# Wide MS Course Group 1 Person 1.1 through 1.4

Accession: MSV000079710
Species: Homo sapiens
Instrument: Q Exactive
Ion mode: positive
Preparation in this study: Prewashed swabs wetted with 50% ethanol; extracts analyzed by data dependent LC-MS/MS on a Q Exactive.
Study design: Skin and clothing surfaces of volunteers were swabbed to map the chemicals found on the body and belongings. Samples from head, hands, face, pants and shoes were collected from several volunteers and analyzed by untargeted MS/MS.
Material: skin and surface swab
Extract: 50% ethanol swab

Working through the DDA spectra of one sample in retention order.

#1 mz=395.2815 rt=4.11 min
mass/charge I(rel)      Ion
377.269     401         C23H37O4+
359.258     281         C23H35O3+
295.226     282         C18H31O3+
277.216     181         C18H29O2+
221.153     324         C14H21O2+
209.153     266         C13H21O2+
207.141     197
193.159     242         C13H21O+
189.130     307
173.135     208
169.122     209         C10H17O2+
165.127     361         C11H17O+
163.112     201         C11H15O+
155.107     447         C9H15O2+
151.112     276         C10H15O+
149.096     256         C10H13O+
147.117     217         C11H15+
141.091     194         C8H13O2+
135.081     199         C9H11O+
133.101     313         C10H13+
127.112     622         C8H15O+
127.076     179         C7H11O2+
125.096     1000
123.081     542
121.101     240         C9H13+
119.086     202         C9H11+
109.102     438         C8H13+
109.065     229         C7H9O+
107.086     467         C8H11+
105.070     214         C8H9+
99.081      260         C6H11O+
99.045      277         C5H7O2+
95.086      349         C7H11+
93.070      287         C7H9+
85.065      301         C5H9O+
81.071      280         C6H9+
Interpretation: Composition C23H39O5+; not identified further. Confidence 0.98.

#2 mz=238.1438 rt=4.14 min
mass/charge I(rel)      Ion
238.144     839         precursor
179.126     145
178.123     1000        C11H16NO+
163.075     206         C10H11O2+
137.096     49          C9H13O+
136.112     42          C9H14N+
109.065     66          C7H9O+
105.034     214         C7H5O+
95.086      45          C7H11+
81.070      40          C6H9+
Interpretation: Composition C13H20NO3+; not identified further. Confidence 1.00.

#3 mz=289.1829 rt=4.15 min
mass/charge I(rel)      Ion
289.185     55          precursor
273.189     54
272.176     218
271.172     1000        C15H27O2S+
255.163     49
253.161     150         C15H25OS+
244.133     65
227.127     147
207.174     49          C14H23O+
191.109     91          C9H19O2S+
190.167     89
189.164     419         C14H21+
181.122     56          C11H17O2+
163.112     61
161.100     49          C8H17OS+
147.117     181         C11H15+
137.096     50          C9H13O+
135.117     69          C10H15+
133.101     178         C10H13+
123.117     51          C9H15+
123.081     51
121.101     343         C9H13+
119.086     144         C9H11+
111.082     172
109.101     274         C8H13+
109.066     52
107.086     261         C8H11+
105.070     141         C8H9+
97.102      79          C7H13+
95.086      265         C7H11+
93.070      259         C7H9+
91.055      318         C7H7+
85.066      56
83.086      73          C6H11+
81.070      225         C6H9+
79.055      115         C6H7+
Interpretation: Level 4: C15H29O3S+.

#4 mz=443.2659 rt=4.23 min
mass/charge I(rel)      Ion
425.253     273         C23H37O7+
283.154     318         C15H23O5+
228.131     137
227.128     1000        C12H19O4+
218.147     131
217.143     931         C11H21O4+
181.122     134         C11H17O2+
163.112     538         C11H15O+
163.075     174         C10H11O2+
155.109     106
153.091     108         C9H13O2+
149.098     106
149.060     314         C9H9O2+
145.101     182         C11H13+
143.108     110
137.096     133         C9H13O+
135.117     299         C10H15+
133.101     165         C10H13+
127.112     110         C8H15O+
125.096     420
123.081     142
121.101     161         C9H13+
119.086     148         C9H11+
109.101     191         C8H13+
109.065     143         C7H9O+
107.086     377         C8H11+
105.070     112         C8H9+
99.044      231         C5H7O2+
97.102      243         C7H13+
95.086      272         C7H11+
95.050      132         C6H7O+
93.070      208         C7H9+
83.086      148         C6H11+
83.050      151         C5H7O+
81.071      193         C6H9+
79.055      146         C6H7+
Interpretation: Ion C23H39O8+, likely [M+H]+ of C23H38O8; structure open. Confidence 0.91.

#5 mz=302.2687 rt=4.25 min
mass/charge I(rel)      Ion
284.258     71          C17H34NO2+
267.251     226
266.248     1000        C17H32NO+
264.232     137
248.237     77          C17H30N+
246.221     78
237.241     42
236.237     222         C16H30N+
137.060     66
109.101     61          C8H13+
97.102      45          C7H13+
95.086      103         C7H11+
83.086      46          C6H11+
82.066      50          C5H8N+
81.070      75          C6H9+
Interpretation: Ion C17H36NO3+, likely [M+H]+ of C17H35NO3; structure open. Confidence 0.98.

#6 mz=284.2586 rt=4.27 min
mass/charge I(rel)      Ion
267.251     187
267.199     93
266.247     1000        C17H32NO+
266.221     75
264.237     86
253.086     167
249.185     106
245.073     72
236.237     108         C16H30N+
207.140     73
151.114     85
147.119     72
137.097     84
133.101     105         C10H13+
125.098     152
123.118     77
123.082     91
121.103     103
119.087     77
111.081     162         C7H11O+
109.101     155         C8H13+
109.066     92
107.086     160         C8H11+
105.071     74
101.061     82
99.081      129         C6H11O+
99.046      82
97.101      154         C7H13+
97.065      131         C6H9O+
95.086      225         C7H11+
95.051      104
93.070      162         C7H9+
85.066      72
83.087      129
81.070      226         C6H9+
79.055      101         C6H7+
Interpretation: Composition C17H34NO2+; not identified further. Confidence 0.95.

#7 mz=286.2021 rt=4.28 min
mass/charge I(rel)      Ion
251.205     287
226.216     844
213.115     219
165.130     204
155.106     458         C9H15O2+
153.093     184
149.098     196
147.119     223
145.103     196
135.118     211
135.082     196
133.103     246
131.087     213
125.098     323
123.117     503         C9H15+
123.082     198
121.101     395         C9H13+
119.087     279
113.061     202
111.081     391         C7H11O+
109.101     627         C8H13+
109.066     198
107.086     507         C8H11+
105.071     193
99.082      257
99.044      1000        C5H7O2+
97.103      253
97.066      243
95.086      611         C7H11+
95.050      200
93.070      491         C7H9+
85.066      196
83.087      362
83.050      258
81.070      639         C6H9+
79.056      204
Interpretation: Composition C15H28NO4+; not identified further. Confidence 0.96.

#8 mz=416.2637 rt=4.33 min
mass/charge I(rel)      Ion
400.244     116
399.238     768         C21H35O7+
245.138     564         C12H21O5+
229.143     625         C12H21O4+
228.131     110
227.128     1000        C12H19O4+
211.133     498         C12H19O3+
193.122     341         C12H17O2+
191.071     113         C11H11O3+
189.112     743         C9H17O4+
181.049     221         C9H9O4+
175.112     252         C12H15O+
173.117     287         C9H17O3+
171.104     135         C12H13N+•
167.070     517         C9H11O3+
155.107     123         C9H15O2+
153.091     102         C9H13O2+
151.112     119         C10H15O+
147.117     118         C11H15+
135.082     122
133.103     207
125.096     796
119.086     133         C9H11+
113.060     141         C6H9O2+
111.081     127         C7H11O+
109.102     685         C8H13+
107.086     214         C8H11+
101.060     224         C5H9O2+
99.044      526         C5H7O2+
97.102      508         C7H13+
95.086      159         C7H11+
93.070      214         C7H9+
85.065      201         C5H9O+
83.086      196         C6H11+
83.050      99          C5H7O+
81.070      177         C6H9+
Interpretation: Ion C21H38NO7+, likely [M+NH4]+ of C21H34O7; structure open. Confidence 0.85.

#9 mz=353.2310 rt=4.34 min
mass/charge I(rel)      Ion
353.230     1000        precursor
261.225     170
167.107     261         C10H15O2+
165.092     156         C10H13O2+
163.112     147         C11H15O+
153.092     135         C9H13O2+
151.112     149         C10H15O+
149.132     128
149.096     189         C10H13O+
147.117     168         C11H15+
145.101     128         C11H13+
137.098     136
135.119     154
135.081     128         C9H11O+
133.101     198         C10H13+
127.075     161         C7H11O2+
125.096     266
123.080     218
121.101     233         C9H13+
119.086     212         C9H11+
111.081     226         C7H11O+
109.102     274         C8H13+
109.066     185
107.086     336         C8H11+
105.071     129
99.081      180         C6H11O+
99.045      190         C5H7O2+
97.066      163
95.086      406         C7H11+
95.050      229         C6H7O+
93.070      542         C7H9+
91.056      145
85.065      139         C5H9O+
83.086      134         C6H11+
81.070      295         C6H9+
79.056      137
Interpretation: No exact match. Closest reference: Sterebin A, CC(=O)C=CC1C(C)(O)C(O)C(O)C2C(C)(C)CCCC21C ([M+H]+ 311.2217), shifted by +42.0106 (+C2H2O). Ion C20H33O5+, neutral C20H32O5. The scaffold is a hypothesis.

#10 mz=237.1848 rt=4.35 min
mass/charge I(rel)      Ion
237.185     229         precursor
221.153     100         C14H21O2+
219.178     88
201.164     84          C15H21+
163.075     467
161.132     82          C12H17+
159.117     108         C12H15+
155.107     271         C9H15O2+
153.091     93          C9H13O2+
152.115     126
151.112     1000        C10H15O+
147.117     113         C11H15+
145.101     290
143.107     151         C8H15O2+
139.113     74
133.101     466         C10H13+
127.112     750         C8H15O+
127.075     99          C7H11O2+
125.096     168
123.117     137         C9H15+
123.081     132
121.101     166         C9H13+
119.086     151         C9H11+
111.081     84          C7H11O+
109.101     233         C8H13+
109.065     322         C7H9O+
107.086     255         C8H11+
105.070     177         C8H9+
105.034     428         C7H5O+
99.081      169         C6H11O+
97.065      81          C6H9O+
95.086      212         C7H11+
95.051      146
93.070      193         C7H9+
85.065      79          C5H9O+
81.070      271         C6H9+
Interpretation: Ion C15H25O2+, likely [M+H]+ of C15H24O2; structure open. Confidence 0.98.

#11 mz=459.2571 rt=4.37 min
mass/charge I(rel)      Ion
441.247     380         C23H37O8+
423.236     320
271.153     482         C14H23O5+
254.147     202
253.143     1000        C14H21O4+
245.138     532         C12H21O5+
227.128     803         C12H19O4+
189.112     448         C9H17O4+
169.122     187         C10H17O2+
163.112     159         C11H15O+
153.091     155         C9H13O2+
151.112     789         C10H15O+
149.096     162         C10H13O+
143.107     156         C8H15O2+
135.081     220         C9H11O+
133.101     946         C10H13+
127.076     150         C7H11O2+
125.096     828
123.081     196
121.101     199         C9H13+
119.086     189         C9H11+
111.081     160         C7H11O+
109.101     636         C8H13+
109.065     242         C7H9O+
107.086     604         C8H11+
105.070     218         C8H9+
99.044      374         C5H7O2+
97.102      396         C7H13+
97.065      151         C6H9O+
95.086      272         C7H11+
95.051      164
93.070      314         C7H9+
91.055      225         C7H7+
85.066      165
83.050      180         C5H7O+
81.070      339         C6H9+
Interpretation: Composition C23H39O9+; not identified further. Confidence 0.96.

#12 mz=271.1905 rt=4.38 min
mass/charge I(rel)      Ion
240.232     184
237.184     184
225.112     136
189.091     124
179.106     128
161.096     203
155.143     382         C10H19O+
155.107     77          C9H15O2+
151.112     280         C10H15O+
145.101     68          C11H13+
138.136     73
137.132     667         C10H17+
133.101     360         C10H13+
127.112     142         C8H15O+
125.096     77
123.117     77          C9H15+
121.101     93          C9H13+
119.086     104         C9H11+
117.055     164         C5H9O3+
111.081     67          C7H11O+
109.102     162         C8H13+
109.065     67          C7H9O+
109.029     69          C6H5O2+
107.086     146         C8H11+
105.070     77          C8H9+
99.081      82          C6H11O+
97.102      136         C7H13+
96.089      78
95.086      1000        C7H11+
95.050      66          C6H7O+
93.070      176         C7H9+
91.055      99          C7H7+
83.086      172         C6H11+
82.074      68
81.070      954         C6H9+
79.055      71          C6H7+
Interpretation: Ion C15H27O4+, likely [M+H]+ of C15H26O4; structure open. Confidence 0.89.
